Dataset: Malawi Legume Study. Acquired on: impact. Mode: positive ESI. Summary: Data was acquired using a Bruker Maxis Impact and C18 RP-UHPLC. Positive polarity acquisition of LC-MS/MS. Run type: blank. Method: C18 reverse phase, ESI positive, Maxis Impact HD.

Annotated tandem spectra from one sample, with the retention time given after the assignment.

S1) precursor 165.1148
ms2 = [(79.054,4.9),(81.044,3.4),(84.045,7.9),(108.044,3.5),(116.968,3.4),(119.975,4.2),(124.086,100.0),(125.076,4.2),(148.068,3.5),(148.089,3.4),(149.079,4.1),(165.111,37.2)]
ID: The ion is C8H13N4+. Estimated probability 0.96. Retention 9.1 min.
Annotated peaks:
79.054 = C6H7+ (loss of C2H6N4)
124.086 = C6H10N3+ (loss of C2H3N)

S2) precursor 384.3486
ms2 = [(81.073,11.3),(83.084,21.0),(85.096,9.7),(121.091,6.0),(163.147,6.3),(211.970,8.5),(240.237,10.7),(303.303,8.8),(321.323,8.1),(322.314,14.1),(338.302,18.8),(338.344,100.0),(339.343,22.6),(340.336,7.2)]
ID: The ion is C23H46NO3+. Estimated probability 0.94. Retention 7.6 min.
Annotated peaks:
163.147 = C12H19+
303.303 = C22H39+ (loss of CH7NO3)
338.344 = C22H44NO+ (loss of CH2O2)

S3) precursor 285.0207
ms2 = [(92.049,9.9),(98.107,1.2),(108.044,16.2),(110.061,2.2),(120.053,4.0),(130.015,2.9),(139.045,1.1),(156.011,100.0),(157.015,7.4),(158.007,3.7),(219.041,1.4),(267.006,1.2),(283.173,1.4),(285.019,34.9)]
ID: Best structure, with high confidence: Sulfachloropyridazine, Nc1ccc(S(=O)(=O)Nc2ccc(Cl)nn2)cc1 (C10H9ClN4O2S, [M+H]+). Estimated probability 0.90. Retention 2.5 min.
Chance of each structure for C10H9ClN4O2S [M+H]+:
Sulfachloropyridazine, Nc1ccc(S(=O)(=O)Nc2ccc(Cl)nn2)cc1 0.90
Sulfaclozine, Nc1ccc(S(=O)(=O)Nc2cncc(Cl)n2)cc1 0.04
other 0.06
Annotated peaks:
92.049 = C6H6N+ (loss of C4H4ClN3O2S)
108.044 = C6H6NO+ (loss of C4H4ClN3OS)
156.011 = C6H6NO2S+ (loss of C4H4ClN3)
285.019 = C10H10ClN4O2S+ (precursor)

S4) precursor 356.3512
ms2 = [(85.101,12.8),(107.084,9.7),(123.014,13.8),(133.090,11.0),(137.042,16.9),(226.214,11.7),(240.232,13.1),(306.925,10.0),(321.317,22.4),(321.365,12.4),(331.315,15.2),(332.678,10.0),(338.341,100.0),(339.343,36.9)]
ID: The ion is C22H46NO2+. Estimated probability 0.96. Retention 7.0 min.
Annotated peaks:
85.101 = C6H13+
240.232 = C15H30NO+ (loss of C7H16O)
321.317 = C22H41O+ (loss of H2O + NH3)
338.341 = C22H44NO+ (loss of H2O)

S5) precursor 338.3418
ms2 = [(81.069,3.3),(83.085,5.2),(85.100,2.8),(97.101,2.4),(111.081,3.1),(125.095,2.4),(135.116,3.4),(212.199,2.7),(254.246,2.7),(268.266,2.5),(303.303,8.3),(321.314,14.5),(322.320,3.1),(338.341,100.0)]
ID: Ion C22H44NO+, likely [M+H]+ of C22H43NO; structure open. Estimated probability 0.97. Retention 8.3 min.
Annotated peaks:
81.069 = C6H9+
83.085 = C6H11+
85.100 = C6H13+
97.101 = C7H13+
111.081 = C7H11O+
125.095 = C8H13O+
135.116 = C10H15+
212.199 = C13H26NO+ (loss of C9H18)
303.303 = C22H39+ (loss of H2O + NH3)
321.314 = C22H41O+ (loss of NH3)
338.341 = C22H44NO+ (precursor)

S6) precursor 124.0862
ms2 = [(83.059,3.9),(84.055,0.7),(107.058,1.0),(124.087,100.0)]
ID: The ion is C6H10N3+. Estimated probability 0.99. Retention 10.3 min.
Annotated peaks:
83.059 = C4H7N2+ (loss of C2H3N)
84.055 = C3H6N3+ (loss of C3H4)
124.087 = C6H10N3+ (precursor)

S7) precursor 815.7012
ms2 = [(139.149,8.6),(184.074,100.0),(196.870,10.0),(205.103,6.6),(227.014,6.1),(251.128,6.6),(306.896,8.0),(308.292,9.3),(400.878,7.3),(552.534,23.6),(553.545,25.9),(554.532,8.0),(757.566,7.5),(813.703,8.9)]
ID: sphingomyelin; SM 42:1;O2; C47H95N2O6P; [M+H]+. Retention 6.9 min.
Annotated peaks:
139.149 = C10H19+
184.074 = C5H15NO4P+
205.103 = C16H13+
552.534 = C35H70NO3+

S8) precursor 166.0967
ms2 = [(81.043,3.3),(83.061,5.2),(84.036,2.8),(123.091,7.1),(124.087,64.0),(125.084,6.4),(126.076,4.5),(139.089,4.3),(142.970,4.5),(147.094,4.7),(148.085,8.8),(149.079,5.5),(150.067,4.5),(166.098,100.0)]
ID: Ion C8H12N3O+, likely [M+H]+ of C8H11N3O; structure open. Estimated probability 0.95. Retention 8.7 min.
Annotated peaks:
83.061 = C4H7N2+ (loss of C4H5NO)
123.091 = C7H11N2+ (loss of HNCO)
124.087 = C6H10N3+ (loss of C2H2O)
150.067 = C7H8N3O+ (loss of CH4)
166.098 = C8H12N3O+ (precursor)

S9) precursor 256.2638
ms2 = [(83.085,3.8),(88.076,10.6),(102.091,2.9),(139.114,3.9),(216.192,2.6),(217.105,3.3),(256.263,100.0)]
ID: Ion C16H34NO+, likely [M+H]+ of C16H33NO; structure open. Estimated probability 0.95. Retention 6.9 min.
Chance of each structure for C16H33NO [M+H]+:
Palmitamide, CCCCCCCCCCCCCCCC(N)=O 0.16
N-dodecylbutanamide, CCCCCCCCCCCCNC(=O)CCC 0.04
other 0.80
Annotated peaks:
83.085 = C6H11+ (loss of C10H23NO)
88.076 = C4H10NO+ (loss of C12H24)
102.091 = C5H12NO+ (loss of C11H22)
256.263 = C16H34NO+ (precursor)
